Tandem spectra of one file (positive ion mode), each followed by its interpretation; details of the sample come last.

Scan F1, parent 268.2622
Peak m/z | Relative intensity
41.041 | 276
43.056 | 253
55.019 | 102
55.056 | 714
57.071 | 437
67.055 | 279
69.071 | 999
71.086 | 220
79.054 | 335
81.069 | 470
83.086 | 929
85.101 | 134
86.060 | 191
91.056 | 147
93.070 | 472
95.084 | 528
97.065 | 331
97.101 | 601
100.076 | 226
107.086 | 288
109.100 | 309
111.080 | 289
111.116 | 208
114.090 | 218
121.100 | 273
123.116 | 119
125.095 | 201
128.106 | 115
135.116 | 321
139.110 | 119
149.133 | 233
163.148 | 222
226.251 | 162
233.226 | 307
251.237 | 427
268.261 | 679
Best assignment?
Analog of FA 18:1 amide; mass difference -14.0157, -CH2. So [M+H]+ of C17H33NO. Probably one CH2 fewer (demethylated form or lower homolog); the site is not known. Observed at 508 s.
Assigned peaks: 55.056: C4H7+; 57.071: C4H9+; 67.055: C5H7+; 69.071: C5H9+ loss of C12H25NO; 71.086: C5H11+ loss of C12H23NO; 79.054: C6H7+ loss of C11H27NO; 81.069: C6H9+ loss of C11H25NO; 83.086: C6H11+ loss of C11H23NO; 85.101: C6H13+ loss of C11H21NO; 86.060: C4H8NO+ loss of C13H26; 93.070: C7H9+ loss of C10H25NO; 95.084: C7H11+ loss of C10H23NO; 97.065: C6H9O+ loss of C11H25N; 97.101: C7H13+ loss of C10H21NO; 100.076: C5H10NO+ loss of C12H24; 107.086: C8H11+ loss of C9H23NO; 109.100: C8H13+ loss of C9H21NO; 111.080: C7H11O+ loss of C10H23N; 111.116: C8H15+ loss of C9H19NO; 114.090: C6H12NO+ loss of C11H22; 121.100: C9H13+ loss of C8H21NO; 123.116: C9H15+ loss of C8H19NO; 125.095: C8H13O+ loss of C9H21N; 128.106: C7H14NO+ loss of C10H20; 135.116: C10H15+ loss of C7H19NO; 226.251: C15H32N+ loss of C2H2O; 233.226: C17H29+ loss of H2O + NH3; 251.237: C17H31O+ loss of NH3; 268.261: precursor

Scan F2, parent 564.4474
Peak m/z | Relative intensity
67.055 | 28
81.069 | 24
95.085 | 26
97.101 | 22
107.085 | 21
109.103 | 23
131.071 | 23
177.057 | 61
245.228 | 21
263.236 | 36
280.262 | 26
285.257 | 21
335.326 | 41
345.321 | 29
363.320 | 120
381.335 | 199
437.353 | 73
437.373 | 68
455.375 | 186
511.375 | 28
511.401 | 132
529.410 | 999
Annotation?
C30H62NO8+; most likely C30H58O8 as [M+NH4]+. No structure assigned. Class: Glycerolipids. Observed at 511 s.
Structure candidates for C30H58O8 [M+NH4]+, most likely first: bis(2,3-dihydroxypropyl) tetracosanedioate, O=C(CCCCCCCCCCCCCCCCCCCCCCC(=O)OCC(O)CO)OCC(O)CO, p=0.49; O=C(CCCCCCCCCCCCCCCCCCCCCCC(=O)OC(CO)CO)OC(CO)CO (in silico), p=0.03; none of these, p=0.48
Assigned peaks: 455.375: C27H51O5+ loss of C3H11NO3; 511.401: C30H55O6+ loss of 2 H2O + NH3; 529.410: C30H57O7+ loss of H2O + NH3

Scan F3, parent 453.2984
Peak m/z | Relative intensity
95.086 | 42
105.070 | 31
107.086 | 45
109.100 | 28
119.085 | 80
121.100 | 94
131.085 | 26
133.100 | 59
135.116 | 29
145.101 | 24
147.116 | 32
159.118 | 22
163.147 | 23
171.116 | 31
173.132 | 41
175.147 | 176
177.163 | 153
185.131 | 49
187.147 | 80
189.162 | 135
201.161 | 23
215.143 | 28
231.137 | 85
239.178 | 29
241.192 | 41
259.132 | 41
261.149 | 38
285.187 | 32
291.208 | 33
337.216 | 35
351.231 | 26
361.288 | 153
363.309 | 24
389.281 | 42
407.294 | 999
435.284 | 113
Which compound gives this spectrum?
The ion is C29H41O4+. Observed at 520 s.
Assigned peaks: 95.086: C7H11+; 107.086: C8H11+; 119.085: C9H11+; 121.100: C9H13+; 133.100: C10H13+; 173.132: C13H17+; 175.147: C13H19+; 177.163: C13H21+; 185.131: C14H17+; 187.147: C14H19+; 189.162: C14H21+; 231.137: C15H19O2+; 259.132: C16H19O3+ loss of C13H22O; 361.288: C27H37+ loss of C2H4O4; 389.281: C28H37O+ loss of CH2O2 + H2O; 407.294: C28H39O2+ loss of CH2O2

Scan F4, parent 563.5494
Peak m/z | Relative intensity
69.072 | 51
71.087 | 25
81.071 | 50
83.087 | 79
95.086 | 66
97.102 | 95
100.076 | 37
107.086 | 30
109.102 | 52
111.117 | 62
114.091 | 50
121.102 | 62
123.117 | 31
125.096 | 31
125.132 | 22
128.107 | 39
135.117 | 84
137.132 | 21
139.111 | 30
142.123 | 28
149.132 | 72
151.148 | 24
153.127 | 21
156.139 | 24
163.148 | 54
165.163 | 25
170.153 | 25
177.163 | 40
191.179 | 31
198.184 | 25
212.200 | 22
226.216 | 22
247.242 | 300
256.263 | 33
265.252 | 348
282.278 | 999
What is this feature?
The ion is C36H71N2O2+. Class: Fatty Acyls. Observed at 524 s.
Assigned peaks: 81.071: C6H9+; 83.087: C6H11+; 95.086: C7H11+; 97.102: C7H13+; 109.102: C8H13+; 111.117: C8H15+; 114.091: C6H12NO+; 121.102: C9H13+; 135.117: C10H15+; 149.132: C11H17+; 163.148: C12H19+; 247.242: C18H31+; 265.252: C18H33O+; 282.278: C18H36NO+

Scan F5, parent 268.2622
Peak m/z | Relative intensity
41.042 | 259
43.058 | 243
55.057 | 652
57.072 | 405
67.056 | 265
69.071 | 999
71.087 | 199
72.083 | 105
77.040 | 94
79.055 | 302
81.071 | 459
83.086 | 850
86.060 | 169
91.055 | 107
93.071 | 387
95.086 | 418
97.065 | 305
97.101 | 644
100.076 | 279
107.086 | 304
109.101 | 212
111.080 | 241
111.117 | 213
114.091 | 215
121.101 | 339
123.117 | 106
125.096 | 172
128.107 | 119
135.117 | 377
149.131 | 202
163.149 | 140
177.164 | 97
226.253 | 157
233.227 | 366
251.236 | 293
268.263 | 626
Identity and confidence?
The ion is C17H34NO+. Observed at 509 s.
Assigned peaks: 67.056: C5H7+; 69.071: C5H9+ loss of C12H25NO; 71.087: C5H11+ loss of C12H23NO; 77.040: C6H5+ loss of C11H29NO; 79.055: C6H7+ loss of C11H27NO; 81.071: C6H9+ loss of C11H25NO; 83.086: C6H11+ loss of C11H23NO; 86.060: C4H8NO+ loss of C13H26; 91.055: C7H7+ loss of C10H27NO; 93.071: C7H9+ loss of C10H25NO; 95.086: C7H11+ loss of C10H23NO; 97.065: C6H9O+ loss of C11H25N; 97.101: C7H13+ loss of C10H21NO; 100.076: C5H10NO+ loss of C12H24; 107.086: C8H11+ loss of C9H23NO; 109.101: C8H13+ loss of C9H21NO; 111.080: C7H11O+ loss of C10H23N; 111.117: C8H15+ loss of C9H19NO; 114.091: C6H12NO+ loss of C11H22; 121.101: C9H13+ loss of C8H21NO; 123.117: C9H15+ loss of C8H19NO; 125.096: C8H13O+ loss of C9H21N; 128.107: C7H14NO+ loss of C10H20; 135.117: C10H15+ loss of C7H19NO; 226.253: C15H32N+ loss of C2H2O; 233.227: C17H29+ loss of H2O + NH3; 251.236: C17H31O+ loss of NH3; 268.263: precursor

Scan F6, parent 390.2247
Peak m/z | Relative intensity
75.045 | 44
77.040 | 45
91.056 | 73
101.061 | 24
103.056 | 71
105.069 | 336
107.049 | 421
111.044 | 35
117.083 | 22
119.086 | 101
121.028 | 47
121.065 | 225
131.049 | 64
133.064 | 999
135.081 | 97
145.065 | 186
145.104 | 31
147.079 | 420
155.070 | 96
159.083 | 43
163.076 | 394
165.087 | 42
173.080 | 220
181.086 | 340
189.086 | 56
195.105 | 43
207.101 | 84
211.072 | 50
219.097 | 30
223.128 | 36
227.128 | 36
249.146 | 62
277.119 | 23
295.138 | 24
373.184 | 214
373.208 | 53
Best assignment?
The ion is C22H32NO5+. Observed at 519 s.
Assigned peaks: 75.045: C3H7O2+; 77.040: C6H5+; 91.056: C7H7+; 105.069: C8H9+; 107.049: C7H7O+; 119.086: C9H11+; 121.028: C7H5O2+; 121.065: C8H9O+; 131.049: C9H7O+; 133.064: C9H9O+; 135.081: C9H11O+; 145.065: C10H9O+; 147.079: C10H11O+; 155.070: C8H11O3+; 163.076: C10H11O2+; 173.080: C8H13O4+; 181.086: C10H13O3+; 207.101: C12H15O3+ loss of C10H17NO2

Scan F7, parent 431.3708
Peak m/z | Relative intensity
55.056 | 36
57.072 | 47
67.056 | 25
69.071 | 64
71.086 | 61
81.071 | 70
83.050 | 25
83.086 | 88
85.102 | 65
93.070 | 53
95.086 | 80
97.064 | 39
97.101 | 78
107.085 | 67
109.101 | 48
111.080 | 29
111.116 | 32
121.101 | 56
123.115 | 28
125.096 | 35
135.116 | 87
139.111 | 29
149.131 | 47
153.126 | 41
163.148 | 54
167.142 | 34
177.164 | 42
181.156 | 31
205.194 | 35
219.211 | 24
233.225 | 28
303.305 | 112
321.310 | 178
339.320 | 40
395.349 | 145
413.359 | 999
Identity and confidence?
C25H51O5+; most likely C25H50O5 as [M+H]+. No structure assigned. Observed at 520 s.
Assigned peaks: 69.071: C5H9+; 71.086: C5H11+; 81.071: C6H9+; 83.086: C6H11+; 85.102: C6H13+; 93.070: C7H9+; 95.086: C7H11+; 97.101: C7H13+; 107.085: C8H11+; 109.101: C8H13+; 121.101: C9H13+; 135.116: C10H15+; 149.131: C11H17+; 153.126: C10H17O+; 163.148: C12H19+; 177.164: C13H21+; 303.305: C22H39+ loss of C3H12O5; 395.349: C25H47O3+ loss of 2 H2O; 413.359: C25H49O4+ loss of H2O

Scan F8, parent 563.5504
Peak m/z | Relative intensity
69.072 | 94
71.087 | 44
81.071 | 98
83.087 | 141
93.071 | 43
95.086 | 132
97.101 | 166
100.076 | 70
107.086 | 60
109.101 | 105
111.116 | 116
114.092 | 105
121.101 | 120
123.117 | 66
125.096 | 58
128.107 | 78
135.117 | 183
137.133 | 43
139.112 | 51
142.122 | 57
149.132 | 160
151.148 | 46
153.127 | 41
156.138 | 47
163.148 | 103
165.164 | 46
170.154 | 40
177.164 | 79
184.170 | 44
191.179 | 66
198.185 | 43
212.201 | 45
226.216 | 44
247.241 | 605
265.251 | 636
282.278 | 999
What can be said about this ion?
The ion is C36H71N2O2+. Observed at 525 s.
Assigned peaks: 81.071: C6H9+; 83.087: C6H11+; 93.071: C7H9+; 95.086: C7H11+; 97.101: C7H13+; 100.076: C5H10NO+; 107.086: C8H11+; 109.101: C8H13+; 111.116: C8H15+; 114.092: C6H12NO+; 121.101: C9H13+; 123.117: C9H15+; 125.096: C8H13O+; 128.107: C7H14NO+; 135.117: C10H15+; 137.133: C10H17+; 139.112: C9H15O+; 142.122: C8H16NO+; 149.132: C11H17+; 151.148: C11H19+; 153.127: C10H17O+; 156.138: C9H18NO+; 163.148: C12H19+; 165.164: C12H21+; 170.154: C10H20NO+; 177.164: C13H21+; 184.170: C11H22NO+; 191.179: C14H23+; 198.185: C12H24NO+; 212.201: C13H26NO+; 226.216: C14H28NO+; 247.241: C18H31+; 265.251: C18H33O+; 282.278: C18H36NO+

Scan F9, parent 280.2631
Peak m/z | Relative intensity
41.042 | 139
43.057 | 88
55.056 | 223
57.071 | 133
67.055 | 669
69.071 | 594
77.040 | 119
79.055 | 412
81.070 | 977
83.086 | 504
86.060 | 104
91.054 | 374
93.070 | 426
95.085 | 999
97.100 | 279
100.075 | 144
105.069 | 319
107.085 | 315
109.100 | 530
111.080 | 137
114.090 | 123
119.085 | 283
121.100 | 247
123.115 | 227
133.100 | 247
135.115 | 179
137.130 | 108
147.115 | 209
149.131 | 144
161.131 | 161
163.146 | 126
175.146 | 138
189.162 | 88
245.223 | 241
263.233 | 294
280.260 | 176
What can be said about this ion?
The ion is C18H34NO+. Observed at 504 s.
Assigned peaks: 55.056: C4H7+; 57.071: C4H9+; 67.055: C5H7+; 69.071: C5H9+; 77.040: C6H5+; 79.055: C6H7+; 81.070: C6H9+ loss of C12H25NO; 83.086: C6H11+ loss of C12H23NO; 86.060: C4H8NO+ loss of C14H26; 91.054: C7H7+ loss of C11H27NO; 93.070: C7H9+ loss of C11H25NO; 95.085: C7H11+ loss of C11H23NO; 97.100: C7H13+ loss of C11H21NO; 100.075: C5H10NO+ loss of C13H24; 105.069: C8H9+ loss of C10H25NO; 107.085: C8H11+ loss of C10H23NO; 109.100: C8H13+ loss of C10H21NO; 111.080: C7H11O+ loss of C11H23N; 114.090: C6H12NO+ loss of C12H22; 119.085: C9H11+ loss of C9H23NO; 121.100: C9H13+ loss of C9H21NO; 133.100: C10H13+ loss of C8H21NO; 135.115: C10H15+ loss of C8H19NO

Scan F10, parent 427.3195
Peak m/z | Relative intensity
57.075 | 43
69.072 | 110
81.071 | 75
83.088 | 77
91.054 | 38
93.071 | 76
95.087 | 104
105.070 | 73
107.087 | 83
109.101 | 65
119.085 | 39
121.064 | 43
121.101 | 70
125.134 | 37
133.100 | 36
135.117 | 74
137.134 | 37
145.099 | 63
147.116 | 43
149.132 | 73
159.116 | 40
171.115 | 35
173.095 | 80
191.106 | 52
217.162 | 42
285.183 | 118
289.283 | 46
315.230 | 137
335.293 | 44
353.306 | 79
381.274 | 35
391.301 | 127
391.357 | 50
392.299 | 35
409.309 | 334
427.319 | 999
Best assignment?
The ion is C28H43O3+. Observed at 510 s.
Assigned peaks: 81.071: C6H9+; 91.054: C7H7+; 93.071: C7H9+; 95.087: C7H11+; 105.070: C8H9+; 109.101: C8H13+; 119.085: C9H11+; 121.064: C8H9O+; 121.101: C9H13+; 125.134: C9H17+; 133.100: C10H13+; 135.117: C10H15+; 137.134: C10H17+; 147.116: C11H15+; 149.132: C11H17+; 159.116: C12H15+; 171.115: C13H15+; 173.095: C12H13O+; 191.106: C12H15O2+; 285.183: C19H25O2+ loss of C9H18O; 315.230: C21H31O2+ loss of C7H12O; 335.293: C22H39O2+ loss of C6H4O; 391.301: C28H39O+ loss of 2 H2O; 409.309: C28H41O2+ loss of H2O; 427.319: precursor

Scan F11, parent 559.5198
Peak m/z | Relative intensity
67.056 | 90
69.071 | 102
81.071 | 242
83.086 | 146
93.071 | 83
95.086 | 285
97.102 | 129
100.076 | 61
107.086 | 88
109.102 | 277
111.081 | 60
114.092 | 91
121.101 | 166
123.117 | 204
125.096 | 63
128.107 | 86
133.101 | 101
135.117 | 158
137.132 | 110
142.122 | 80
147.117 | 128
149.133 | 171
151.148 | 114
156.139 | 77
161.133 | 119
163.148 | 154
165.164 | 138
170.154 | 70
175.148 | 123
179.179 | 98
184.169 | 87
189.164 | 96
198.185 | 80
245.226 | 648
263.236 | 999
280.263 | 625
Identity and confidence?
The ion is C36H67N2O2+. Observed at 497 s.
Assigned peaks: 81.071: C6H9+; 83.086: C6H11+; 93.071: C7H9+; 95.086: C7H11+; 97.102: C7H13+; 100.076: C5H10NO+; 107.086: C8H11+; 109.102: C8H13+; 111.081: C7H11O+; 114.092: C6H12NO+; 121.101: C9H13+; 123.117: C9H15+; 125.096: C8H13O+; 128.107: C7H14NO+; 133.101: C10H13+; 135.117: C10H15+; 137.132: C10H17+; 142.122: C8H16NO+; 147.117: C11H15+; 149.133: C11H17+; 151.148: C11H19+; 156.139: C9H18NO+; 161.133: C12H17+; 163.148: C12H19+; 165.164: C12H21+; 170.154: C10H20NO+; 175.148: C13H19+; 179.179: C13H23+; 184.169: C11H22NO+; 189.164: C14H21+; 198.185: C12H24NO+; 245.226: C18H29+; 263.236: C18H31O+; 280.263: C18H34NO+

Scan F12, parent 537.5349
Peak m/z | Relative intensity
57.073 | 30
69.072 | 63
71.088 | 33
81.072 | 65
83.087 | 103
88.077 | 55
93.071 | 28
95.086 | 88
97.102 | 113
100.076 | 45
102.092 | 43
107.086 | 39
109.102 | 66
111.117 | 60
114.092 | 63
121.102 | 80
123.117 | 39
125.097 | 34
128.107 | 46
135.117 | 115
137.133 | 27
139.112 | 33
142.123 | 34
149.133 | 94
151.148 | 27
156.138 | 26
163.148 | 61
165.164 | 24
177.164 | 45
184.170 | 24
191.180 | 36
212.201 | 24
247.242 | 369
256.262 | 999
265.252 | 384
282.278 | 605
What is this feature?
The ion is C34H69N2O2+. Observed at 525 s.
Assigned peaks: 95.086: C7H11+; 97.102: C7H13+; 100.076: C5H10NO+; 102.092: C5H12NO+; 109.102: C8H13+; 111.117: C8H15+; 114.092: C6H12NO+; 121.102: C9H13+; 128.107: C7H14NO+; 135.117: C10H15+; 149.133: C11H17+; 163.148: C12H19+; 177.164: C13H21+; 247.242: C18H31+; 256.262: C16H34NO+; 265.252: C18H33O+; 282.278: C18H36NO+

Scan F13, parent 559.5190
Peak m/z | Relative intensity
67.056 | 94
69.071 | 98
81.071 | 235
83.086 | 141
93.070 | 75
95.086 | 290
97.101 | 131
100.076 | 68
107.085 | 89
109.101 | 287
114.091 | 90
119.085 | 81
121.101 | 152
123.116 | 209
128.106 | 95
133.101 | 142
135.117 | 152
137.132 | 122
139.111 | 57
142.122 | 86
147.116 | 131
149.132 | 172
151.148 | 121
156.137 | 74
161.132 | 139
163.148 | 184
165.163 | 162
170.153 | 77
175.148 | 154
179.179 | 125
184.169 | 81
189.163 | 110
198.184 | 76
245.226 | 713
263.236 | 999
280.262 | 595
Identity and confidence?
The ion is C36H67N2O2+. Observed at 500 s.
Assigned peaks: 67.056: C5H7+; 69.071: C5H9+; 81.071: C6H9+; 83.086: C6H11+; 93.070: C7H9+; 95.086: C7H11+; 97.101: C7H13+; 100.076: C5H10NO+; 107.085: C8H11+; 109.101: C8H13+; 114.091: C6H12NO+; 119.085: C9H11+; 121.101: C9H13+; 123.116: C9H15+; 128.106: C7H14NO+; 133.101: C10H13+; 135.117: C10H15+; 137.132: C10H17+; 139.111: C9H15O+; 142.122: C8H16NO+; 147.116: C11H15+; 149.132: C11H17+; 151.148: C11H19+; 156.137: C9H18NO+; 161.132: C12H17+; 163.148: C12H19+; 165.163: C12H21+; 170.153: C10H20NO+; 175.148: C13H19+; 179.179: C13H23+; 184.169: C11H22NO+; 189.163: C14H21+; 198.184: C12H24NO+; 245.226: C18H29+; 263.236: C18H31O+; 280.262: C18H34NO+

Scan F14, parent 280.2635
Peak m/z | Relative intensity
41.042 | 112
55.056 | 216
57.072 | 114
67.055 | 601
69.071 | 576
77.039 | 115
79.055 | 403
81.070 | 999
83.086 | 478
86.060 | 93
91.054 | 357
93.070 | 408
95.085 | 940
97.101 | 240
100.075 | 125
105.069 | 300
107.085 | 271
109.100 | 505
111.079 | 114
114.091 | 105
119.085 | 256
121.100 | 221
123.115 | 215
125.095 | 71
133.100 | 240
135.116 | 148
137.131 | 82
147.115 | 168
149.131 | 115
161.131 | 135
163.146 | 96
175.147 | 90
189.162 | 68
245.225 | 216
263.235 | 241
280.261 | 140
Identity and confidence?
The ion is C18H34NO+. Observed at 500 s.
Assigned peaks: 67.055: C5H7+; 69.071: C5H9+; 77.039: C6H5+; 79.055: C6H7+; 81.070: C6H9+ loss of C12H25NO; 83.086: C6H11+ loss of C12H23NO; 86.060: C4H8NO+ loss of C14H26; 91.054: C7H7+ loss of C11H27NO; 93.070: C7H9+ loss of C11H25NO; 95.085: C7H11+ loss of C11H23NO; 97.101: C7H13+ loss of C11H21NO; 100.075: C5H10NO+ loss of C13H24; 105.069: C8H9+ loss of C10H25NO; 107.085: C8H11+ loss of C10H23NO; 109.100: C8H13+ loss of C10H21NO; 111.079: C7H11O+ loss of C11H23N; 114.091: C6H12NO+ loss of C12H22; 119.085: C9H11+ loss of C9H23NO; 121.100: C9H13+ loss of C9H21NO; 123.115: C9H15+ loss of C9H19NO; 125.095: C8H13O+ loss of C10H21N; 133.100: C10H13+ loss of C8H21NO; 135.116: C10H15+ loss of C8H19NO; 147.115: C11H15+ loss of C7H19NO; 149.131: C11H17+ loss of C7H17NO; 245.225: C18H29+ loss of H2O + NH3; 263.235: C18H31O+ loss of NH3; 280.261: precursor

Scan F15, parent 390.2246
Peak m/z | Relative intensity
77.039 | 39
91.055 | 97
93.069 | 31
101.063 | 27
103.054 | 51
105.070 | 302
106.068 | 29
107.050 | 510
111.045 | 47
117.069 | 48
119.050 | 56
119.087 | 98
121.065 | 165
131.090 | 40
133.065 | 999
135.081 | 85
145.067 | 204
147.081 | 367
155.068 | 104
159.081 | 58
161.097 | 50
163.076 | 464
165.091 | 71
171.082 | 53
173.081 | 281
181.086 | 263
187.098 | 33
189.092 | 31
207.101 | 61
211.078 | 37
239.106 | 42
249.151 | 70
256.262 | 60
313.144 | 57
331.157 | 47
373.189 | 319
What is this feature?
The ion is C22H32NO5+. Observed at 521 s.
Assigned peaks: 91.055: C7H7+; 103.054: C8H7+; 105.070: C8H9+; 107.050: C7H7O+; 111.045: C6H7O2+; 117.069: C9H9+; 119.050: C8H7O+; 119.087: C9H11+; 121.065: C8H9O+; 133.065: C9H9O+; 135.081: C9H11O+; 147.081: C10H11O+; 159.081: C11H11O+; 161.097: C11H13O+; 163.076: C10H11O2+; 165.091: C10H13O2+; 173.081: C8H13O4+; 181.086: C10H13O3+; 207.101: C12H15O3+ loss of C10H17NO2; 249.151: C15H21O3+ loss of C7H11NO2; 313.144: C19H21O4+ loss of C3H11NO; 331.157: C19H23O5+ loss of C3H9N

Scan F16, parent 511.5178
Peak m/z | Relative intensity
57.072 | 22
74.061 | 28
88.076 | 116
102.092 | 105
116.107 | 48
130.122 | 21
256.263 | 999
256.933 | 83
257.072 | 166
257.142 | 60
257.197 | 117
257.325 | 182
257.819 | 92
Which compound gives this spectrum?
The ion is C32H67N2O2+. Observed at 522 s.
Assigned peaks: 88.076: C4H10NO+; 102.092: C5H12NO+; 116.107: C6H14NO+; 256.263: C16H34NO+

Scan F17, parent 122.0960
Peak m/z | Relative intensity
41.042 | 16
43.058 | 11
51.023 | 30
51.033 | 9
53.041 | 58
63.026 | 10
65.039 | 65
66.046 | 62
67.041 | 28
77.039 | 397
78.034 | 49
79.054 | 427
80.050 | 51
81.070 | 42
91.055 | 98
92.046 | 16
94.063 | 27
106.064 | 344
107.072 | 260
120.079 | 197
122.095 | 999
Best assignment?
C8H12N+; most likely C8H11N as [M+H]+. No structure assigned. Observed at 517 s.
Structure candidates for C8H11N [M+H]+, most likely first: 2,4,6-Trimethylpyridine, Cc1cc(C)nc(C)c1, p=0.28; 2,3,6-trimethylpyridine, Cc1ccc(C)c(C)n1, p=0.06; 2,3,5-Trimethylpyridine, Cc1cnc(C)c(C)c1, p=0.04; none of these, p=0.62
Assigned peaks: 51.023: C4H3+ loss of C4H9N; 65.039: C5H5+ loss of C3H7N; 77.039: C6H5+ loss of C2H7N; 78.034: C5H4N+ loss of C3H8; 79.054: C6H7+ loss of C2H5N; 80.050: C5H6N+ loss of C3H6; 81.070: C6H9+ loss of C2H3N; 91.055: C7H7+ loss of CH5N; 106.064: C7H8N+ loss of CH4; 122.095: precursor

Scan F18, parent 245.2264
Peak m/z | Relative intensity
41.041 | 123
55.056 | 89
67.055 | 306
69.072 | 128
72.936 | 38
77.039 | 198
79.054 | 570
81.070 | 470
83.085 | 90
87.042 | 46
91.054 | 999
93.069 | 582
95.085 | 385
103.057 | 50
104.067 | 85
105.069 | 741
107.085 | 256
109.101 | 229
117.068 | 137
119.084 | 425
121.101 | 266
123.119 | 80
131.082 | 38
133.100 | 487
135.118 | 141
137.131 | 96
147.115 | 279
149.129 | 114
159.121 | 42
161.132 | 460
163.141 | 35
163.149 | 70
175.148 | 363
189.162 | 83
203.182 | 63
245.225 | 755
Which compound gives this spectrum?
The ion is C18H29+. Observed at 498 s.
Assigned peaks: 67.055: C5H7+ loss of C13H22; 77.039: C6H5+ loss of C12H24; 79.054: C6H7+ loss of C12H22; 81.070: C6H9+ loss of C12H20; 83.085: C6H11+ loss of C12H18; 91.054: C7H7+ loss of C11H22; 93.069: C7H9+ loss of C11H20; 95.085: C7H11+ loss of C11H18; 105.069: C8H9+ loss of C10H20; 107.085: C8H11+ loss of C10H18; 109.101: C8H13+ loss of C10H16; 121.101: C9H13+ loss of C9H16; 133.100: C10H13+ loss of C8H16; 135.118: C10H15+ loss of C8H14; 137.131: C10H17+ loss of C8H12; 161.132: C12H17+ loss of C6H12; 163.149: C12H19+ loss of C6H10; 175.148: C13H19+ loss of C5H10; 245.225: precursor

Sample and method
Source given for the study: unidentified soil organisms
Mass spectrometer: TripleTOF 5600
Material: soil
Method: positive mode, TripleTOF 5600
Project: Nitrogen deposition soil samples
